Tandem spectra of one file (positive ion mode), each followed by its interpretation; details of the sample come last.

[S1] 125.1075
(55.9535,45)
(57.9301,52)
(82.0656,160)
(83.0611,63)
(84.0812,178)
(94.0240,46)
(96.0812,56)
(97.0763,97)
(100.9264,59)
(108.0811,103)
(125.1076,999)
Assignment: Ion formula C7H13N2+; adduct and structure open. It comes off at 1006 s.
Fragment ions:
125.1076 = precursor
108.0811 = C7H10N+ loss of NH3
97.0763 = C5H9N2+ loss of C2H4
96.0812 = C6H10N+ loss of CH3N
84.0812 = C5H10N+ loss of C2H3N
83.0611 = C4H7N2+ loss of C3H6
82.0656 = C5H8N+ loss of C2H5N

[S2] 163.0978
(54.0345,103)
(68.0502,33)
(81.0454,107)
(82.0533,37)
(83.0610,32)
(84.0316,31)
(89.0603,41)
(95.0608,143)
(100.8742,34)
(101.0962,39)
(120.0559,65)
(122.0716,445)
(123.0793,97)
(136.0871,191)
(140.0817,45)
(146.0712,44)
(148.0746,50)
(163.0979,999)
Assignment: Ion formula C8H11N4+; adduct and structure open. It comes off at 1005 s.
Fragment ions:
163.0979 = precursor
148.0746 = C7H8N4+•
146.0712 = C8H8N3+ loss of NH3
136.0871 = C7H10N3+ loss of HCN
123.0793 = C6H9N3+•
122.0716 = C6H8N3+ loss of C2H3N
120.0559 = C6H6N3+ loss of C2H5N
95.0608 = C5H7N2+ loss of C3H4N2
83.0610 = C4H7N2+ loss of C4H4N2
81.0454 = C4H5N2+ loss of C4H6N2
68.0502 = C4H6N+ loss of C4H5N3
54.0345 = C3H4N+

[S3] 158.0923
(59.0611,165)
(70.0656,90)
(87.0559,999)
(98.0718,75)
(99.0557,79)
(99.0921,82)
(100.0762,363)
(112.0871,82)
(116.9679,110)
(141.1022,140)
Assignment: Ion formula C6H12N3O2+; adduct and structure open. It comes off at 1004 s.
Fragment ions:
112.0871 = C5H10N3+ loss of CH2O2
100.0762 = C5H10NO+ loss of CH2N2O
99.0921 = C5H11N2+ loss of CHNO2
99.0557 = C4H7N2O+ loss of C2H5NO
98.0718 = C4H8N3+ loss of C2H4O2
87.0559 = C3H7N2O+ loss of C3H5NO
70.0656 = C4H8N+ loss of C2H4N2O2
59.0611 = C2H7N2+ loss of C4H5NO2

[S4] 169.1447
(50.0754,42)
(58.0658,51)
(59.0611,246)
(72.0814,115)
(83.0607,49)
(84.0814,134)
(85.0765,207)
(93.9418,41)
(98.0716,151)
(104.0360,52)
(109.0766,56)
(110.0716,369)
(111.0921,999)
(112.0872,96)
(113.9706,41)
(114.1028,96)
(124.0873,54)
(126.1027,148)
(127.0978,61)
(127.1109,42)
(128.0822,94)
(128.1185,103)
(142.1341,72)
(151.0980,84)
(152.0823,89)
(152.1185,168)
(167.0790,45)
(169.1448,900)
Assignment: Ion formula C8H17N4+; adduct and structure open. It comes off at 1004 s.
Fragment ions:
169.1448 = precursor
152.1185 = C8H14N3+ loss of NH3
142.1341 = C7H16N3+ loss of HCN
128.1185 = C6H14N3+ loss of C2H3N
127.0978 = C5H11N4+ loss of C3H6
126.1027 = C6H12N3+ loss of C2H5N
124.0873 = C6H10N3+ loss of C2H7N
114.1028 = C5H12N3+ loss of C3H5N
112.0872 = C5H10N3+ loss of C3H7N
111.0921 = C6H11N2+ loss of C2H6N2
110.0716 = C5H8N3+ loss of C3H9N
109.0766 = C6H9N2+ loss of C2H8N2
98.0716 = C4H8N3+ loss of C4H9N
85.0765 = C4H9N2+ loss of C4H8N2
84.0814 = C5H10N+ loss of C3H7N3
83.0607 = C4H7N2+ loss of C4H10N2
72.0814 = C4H10N+ loss of C4H7N3
59.0611 = C2H7N2+
58.0658 = C3H8N+

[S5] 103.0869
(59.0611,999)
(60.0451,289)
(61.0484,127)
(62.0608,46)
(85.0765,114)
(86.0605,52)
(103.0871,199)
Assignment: C4H11N2O+; most likely C4H10N2O as [M+H]+. No structure assigned. It comes off at 1010 s.
Fragment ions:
103.0871 = precursor
86.0605 = C4H8NO+ loss of NH3
85.0765 = C4H9N2+ loss of H2O
62.0608 = C2H8NO+ loss of C2H3N
60.0451 = C2H6NO+ loss of C2H5N
59.0611 = C2H7N2+ loss of C2H4O
Candidates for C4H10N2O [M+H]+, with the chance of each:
9% 2,5-dimethyl-1,3,4-oxadiazolidine, CC1NNC(C)O1
3% 3,5-dimethyl-1,2,4-oxadiazolidine, CC1NOC(C)N1
88% none of these

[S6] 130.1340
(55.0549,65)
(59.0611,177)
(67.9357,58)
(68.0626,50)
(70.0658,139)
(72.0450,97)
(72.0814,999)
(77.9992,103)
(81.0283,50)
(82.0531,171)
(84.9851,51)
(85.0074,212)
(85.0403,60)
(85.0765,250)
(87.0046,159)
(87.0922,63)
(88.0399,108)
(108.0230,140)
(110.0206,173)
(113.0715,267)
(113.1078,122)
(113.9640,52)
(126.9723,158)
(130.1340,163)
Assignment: C6H16N3+; most likely C6H15N3 as [M+H]+. No structure assigned. It comes off at 1018 s.
Fragment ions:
130.1340 = precursor
113.1078 = C6H13N2+ loss of NH3
87.0922 = C4H11N2+ loss of C2H5N
85.0765 = C4H9N2+ loss of C2H7N
72.0814 = C4H10N+ loss of C2H6N2
70.0658 = C4H8N+ loss of C2H8N2
59.0611 = C2H7N2+ loss of C4H9N
55.0549 = C4H7+ loss of C2H9N3
Candidates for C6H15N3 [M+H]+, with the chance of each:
8% N'-(4-aminobutyl)ethanimidamide, CC(N)=NCCCCN (in silico)
4% N=CCNCCCCN (in silico)
88% none of these

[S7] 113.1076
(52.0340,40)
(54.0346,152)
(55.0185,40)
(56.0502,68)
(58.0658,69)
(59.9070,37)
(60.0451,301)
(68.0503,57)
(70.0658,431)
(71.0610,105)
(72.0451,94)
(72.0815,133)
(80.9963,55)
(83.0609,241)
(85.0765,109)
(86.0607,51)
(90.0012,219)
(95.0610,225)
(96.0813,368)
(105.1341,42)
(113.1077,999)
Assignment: Ion formula C6H13N2+; adduct and structure open. It comes off at 1018 s.
Fragment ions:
113.1077 = precursor
96.0813 = C6H10N+ loss of NH3
85.0765 = C4H9N2+ loss of C2H4
83.0609 = C4H7N2+ loss of C2H6
72.0815 = C4H10N+ loss of C2H3N
71.0610 = C3H7N2+ loss of C3H6
70.0658 = C4H8N+ loss of C2H5N
68.0503 = C4H6N+ loss of C2H7N
58.0658 = C3H8N+ loss of C3H5N
56.0502 = C3H6N+ loss of C3H7N
54.0346 = C3H4N+ loss of C3H9N

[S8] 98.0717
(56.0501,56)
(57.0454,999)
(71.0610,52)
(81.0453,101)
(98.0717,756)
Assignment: Ion formula C4H8N3+; adduct and structure open. It comes off at 1013 s.
Fragment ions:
98.0717 = precursor
81.0453 = C4H5N2+ loss of NH3
71.0610 = C3H7N2+ loss of HCN
57.0454 = C2H5N2+ loss of C2H3N
56.0501 = C3H6N+ loss of CH2N2

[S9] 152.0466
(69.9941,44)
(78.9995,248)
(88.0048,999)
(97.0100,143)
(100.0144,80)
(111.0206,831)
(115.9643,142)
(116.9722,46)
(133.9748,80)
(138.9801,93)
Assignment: No annotation. It comes off at 1012 s.

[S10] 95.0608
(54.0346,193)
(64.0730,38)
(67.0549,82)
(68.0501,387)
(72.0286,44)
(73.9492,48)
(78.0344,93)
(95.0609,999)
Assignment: Ion formula C5H7N2+; adduct and structure open. It comes off at 1014 s.
Fragment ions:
95.0609 = precursor
78.0344 = C5H4N+ loss of NH3
68.0501 = C4H6N+ loss of HCN
54.0346 = C3H4N+ loss of C2H3N

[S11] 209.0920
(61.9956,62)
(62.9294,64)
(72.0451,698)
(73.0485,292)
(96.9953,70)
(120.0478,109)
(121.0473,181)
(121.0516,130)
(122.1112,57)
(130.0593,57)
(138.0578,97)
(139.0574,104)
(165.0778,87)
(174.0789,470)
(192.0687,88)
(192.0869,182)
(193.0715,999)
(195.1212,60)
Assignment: Unassigned. It comes off at 1011 s.

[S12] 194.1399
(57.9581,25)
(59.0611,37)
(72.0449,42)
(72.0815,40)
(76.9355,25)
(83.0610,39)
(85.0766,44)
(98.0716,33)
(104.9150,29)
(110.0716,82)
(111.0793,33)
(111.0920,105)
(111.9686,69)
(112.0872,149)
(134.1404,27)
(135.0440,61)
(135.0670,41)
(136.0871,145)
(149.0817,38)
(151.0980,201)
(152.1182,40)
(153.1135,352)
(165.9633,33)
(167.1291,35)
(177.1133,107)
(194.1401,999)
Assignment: Ion formula C9H16N5+; adduct and structure open. It comes off at 1017 s.
Fragment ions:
194.1401 = precursor
167.1291 = C8H15N4+ loss of HCN
153.1135 = C7H13N4+ loss of C2H3N
152.1182 = C8H14N3+ loss of CH2N2
151.0980 = C7H11N4+ loss of C2H5N
136.0871 = C7H10N3+ loss of C2H6N2
135.0670 = C6H7N4+ loss of C3H9N
112.0872 = C5H10N3+ loss of C4H6N2
111.0920 = C6H11N2+ loss of C3H5N3
110.0716 = C5H8N3+ loss of C4H8N2
98.0716 = C4H8N3+ loss of C5H8N2
85.0766 = C4H9N2+
83.0610 = C4H7N2+
72.0815 = C4H10N+
59.0611 = C2H7N2+

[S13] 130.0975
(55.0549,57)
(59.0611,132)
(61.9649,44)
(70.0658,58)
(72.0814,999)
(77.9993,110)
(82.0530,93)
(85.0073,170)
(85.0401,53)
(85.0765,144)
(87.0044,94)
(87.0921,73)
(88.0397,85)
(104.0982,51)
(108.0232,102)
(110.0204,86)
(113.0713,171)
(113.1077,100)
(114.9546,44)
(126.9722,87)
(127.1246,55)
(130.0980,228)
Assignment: Ion formula C5H12N3O+; adduct and structure open. It comes off at 1009 s.
Fragment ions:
130.0980 = precursor
113.0713 = C5H9N2O+ loss of NH3
87.0921 = C4H11N2+ loss of HNCO
85.0765 = C4H9N2+ loss of CH3NO
85.0401 = C3H5N2O+ loss of C2H7N
72.0814 = C4H10N+ loss of CH2N2O
70.0658 = C4H8N+ loss of CH4N2O
59.0611 = C2H7N2+ loss of C3H5NO
55.0549 = C4H7+ loss of CH5N3O

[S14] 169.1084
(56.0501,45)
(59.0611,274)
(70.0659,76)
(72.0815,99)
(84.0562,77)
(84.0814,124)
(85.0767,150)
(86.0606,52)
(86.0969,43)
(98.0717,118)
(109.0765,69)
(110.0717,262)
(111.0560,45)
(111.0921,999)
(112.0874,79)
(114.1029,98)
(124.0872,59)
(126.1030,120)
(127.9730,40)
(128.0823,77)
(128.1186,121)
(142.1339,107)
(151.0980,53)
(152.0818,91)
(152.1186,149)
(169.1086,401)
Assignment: Ion formula C7H13N4O+; adduct and structure open. It comes off at 1009 s.
Fragment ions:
169.1086 = precursor
152.0818 = C7H10N3O+ loss of NH3
151.0980 = C7H11N4+ loss of H2O
128.0823 = C5H10N3O+ loss of C2H3N
126.1030 = C6H12N3+ loss of HNCO
124.0872 = C6H10N3+ loss of CH3NO
114.1029 = C5H12N3+ loss of C2HNO
112.0874 = C5H10N3+ loss of C2H3NO
111.0921 = C6H11N2+ loss of CH2N2O
111.0560 = C5H7N2O+ loss of C2H6N2
110.0717 = C5H8N3+ loss of C2H5NO
109.0765 = C6H9N2+ loss of CH4N2O
98.0717 = C4H8N3+ loss of C3H5NO
86.0969 = C5H12N+ loss of C2HN3O
86.0606 = C4H8NO+ loss of C3H5N3
85.0767 = C4H9N2+ loss of C3H4N2O
84.0814 = C5H10N+ loss of C2H3N3O
84.0562 = C3H6N3+ loss of C4H7NO
72.0815 = C4H10N+ loss of C3H3N3O
70.0659 = C4H8N+ loss of C3H5N3O
59.0611 = C2H7N2+
56.0501 = C3H6N+

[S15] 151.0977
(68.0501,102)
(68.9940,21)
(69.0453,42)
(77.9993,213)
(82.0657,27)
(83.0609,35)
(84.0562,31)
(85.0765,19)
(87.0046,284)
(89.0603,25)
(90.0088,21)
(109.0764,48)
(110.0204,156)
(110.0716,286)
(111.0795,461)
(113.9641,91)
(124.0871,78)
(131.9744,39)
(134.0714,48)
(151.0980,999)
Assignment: Ion formula C7H11N4+; adduct and structure open. It comes off at 1017 s.
Fragment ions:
151.0980 = precursor
134.0714 = C7H8N3+ loss of NH3
124.0871 = C6H10N3+ loss of HCN
110.0716 = C5H8N3+ loss of C2H3N
109.0764 = C6H9N2+ loss of CH2N2
85.0765 = C4H9N2+ loss of C3H2N2
84.0562 = C3H6N3+ loss of C4H5N
83.0609 = C4H7N2+ loss of C3H4N2
82.0657 = C5H8N+ loss of C2H3N3
69.0453 = C3H5N2+ loss of C4H6N2
68.0501 = C4H6N+ loss of C3H5N3

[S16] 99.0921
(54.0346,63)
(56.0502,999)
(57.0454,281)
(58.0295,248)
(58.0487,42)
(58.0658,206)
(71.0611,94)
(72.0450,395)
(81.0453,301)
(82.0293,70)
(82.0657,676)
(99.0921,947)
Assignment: Ion formula C5H11N2+; adduct and structure open. It comes off at 1008 s.
Fragment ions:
99.0921 = precursor
82.0657 = C5H8N+ loss of NH3
71.0611 = C3H7N2+ loss of C2H4
58.0658 = C3H8N+ loss of C2H3N
57.0454 = C2H5N2+ loss of C3H6
56.0502 = C3H6N+ loss of C2H5N
54.0346 = C3H4N+ loss of C2H7N

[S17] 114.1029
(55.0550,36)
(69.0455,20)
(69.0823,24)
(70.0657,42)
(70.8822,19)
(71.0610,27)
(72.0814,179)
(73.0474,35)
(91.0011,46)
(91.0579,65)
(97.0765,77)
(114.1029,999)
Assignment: Ion formula C5H12N3+; adduct and structure open. It comes off at 1005 s.
Fragment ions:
114.1029 = precursor
97.0765 = C5H9N2+ loss of NH3
72.0814 = C4H10N+ loss of CH2N2
71.0610 = C3H7N2+ loss of C2H5N
70.0657 = C4H8N+ loss of CH4N2
69.0455 = C3H5N2+ loss of C2H7N
55.0550 = C4H7+ loss of CH5N3
Candidates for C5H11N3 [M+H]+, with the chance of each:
8% pyrrolidine-1-carboximidamide, N=C(N)N1CCCC1
3% 4,5-dimethyl-4,5-dihydro-1H-imidazol-2-amine, CC1N=C(N)NC1C
3% 4,5,6,7-tetrahydro-1H-1,3-diazepin-2-amine, NC1=NCCCCN1
86% none of these

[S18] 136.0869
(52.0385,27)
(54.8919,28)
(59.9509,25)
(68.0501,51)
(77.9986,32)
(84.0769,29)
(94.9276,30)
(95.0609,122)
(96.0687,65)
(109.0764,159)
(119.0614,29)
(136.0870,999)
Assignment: Ion formula C7H10N3+; adduct and structure open. It comes off at 1018 s.
Fragment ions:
136.0870 = precursor
119.0614 = C7H7N2+ loss of NH3
109.0764 = C6H9N2+ loss of HCN
95.0609 = C5H7N2+ loss of C2H3N
68.0501 = C4H6N+ loss of C3H4N2

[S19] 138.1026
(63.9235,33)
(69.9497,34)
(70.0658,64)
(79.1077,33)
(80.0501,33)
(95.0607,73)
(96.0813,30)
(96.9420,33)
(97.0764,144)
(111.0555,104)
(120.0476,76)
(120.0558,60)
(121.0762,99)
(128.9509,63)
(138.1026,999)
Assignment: Ion formula C7H12N3+; adduct and structure open. It comes off at 1018 s.
Fragment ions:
138.1026 = precursor
121.0762 = C7H9N2+ loss of NH3
97.0764 = C5H9N2+ loss of C2H3N
96.0813 = C6H10N+ loss of CH2N2
95.0607 = C5H7N2+ loss of C2H5N
80.0501 = C5H6N+ loss of C2H6N2
70.0658 = C4H8N+ loss of C3H4N2

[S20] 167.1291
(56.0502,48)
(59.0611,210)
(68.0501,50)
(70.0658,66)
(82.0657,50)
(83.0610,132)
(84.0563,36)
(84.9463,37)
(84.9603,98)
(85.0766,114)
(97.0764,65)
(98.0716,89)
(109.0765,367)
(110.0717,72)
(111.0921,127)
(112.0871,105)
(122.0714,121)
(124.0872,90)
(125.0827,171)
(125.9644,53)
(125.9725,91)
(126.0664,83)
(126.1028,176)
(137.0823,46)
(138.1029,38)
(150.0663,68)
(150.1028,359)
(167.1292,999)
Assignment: Ion formula C8H15N4+; adduct and structure open. It comes off at 1006 s.
Fragment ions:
167.1292 = precursor
150.1028 = C8H12N3+ loss of NH3
138.1029 = C7H12N3+ loss of CH3N
137.0823 = C6H9N4+ loss of C2H6
126.1028 = C6H12N3+ loss of C2H3N
125.0827 = C5H9N4+ loss of C3H6
124.0872 = C6H10N3+ loss of C2H5N
122.0714 = C6H8N3+ loss of C2H7N
112.0871 = C5H10N3+ loss of C3H5N
111.0921 = C6H11N2+ loss of C2H4N2
110.0717 = C5H8N3+ loss of C3H7N
109.0765 = C6H9N2+ loss of C2H6N2
98.0716 = C4H8N3+ loss of C4H7N
97.0764 = C5H9N2+ loss of C3H6N2
85.0766 = C4H9N2+ loss of C4H6N2
84.0563 = C3H6N3+ loss of C5H9N
83.0610 = C4H7N2+ loss of C4H8N2
82.0657 = C5H8N+ loss of C3H7N3
70.0658 = C4H8N+ loss of C4H7N3
68.0501 = C4H6N+ loss of C4H9N3
59.0611 = C2H7N2+
56.0502 = C3H6N+

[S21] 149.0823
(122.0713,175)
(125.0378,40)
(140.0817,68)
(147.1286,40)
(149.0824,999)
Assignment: C7H9N4+; most likely C7H8N4 as [M+H]+. No structure assigned. It comes off at 1012 s.
Fragment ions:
149.0824 = precursor
122.0713 = C6H8N3+ loss of HCN
Candidates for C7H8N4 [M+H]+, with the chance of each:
26% 6-isocyano-3,5-dimethylpyrazin-2-amine, [C-]#[N+]c1nc(N)c(C)nc1C
74% none of these

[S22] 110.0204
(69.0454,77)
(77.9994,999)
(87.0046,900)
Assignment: No annotation. It comes off at 1015 s.

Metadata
MS platform: Q Exactive
Run type: blank
Method: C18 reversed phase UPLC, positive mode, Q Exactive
Study: Massive Cotton pos gutcontent faeces
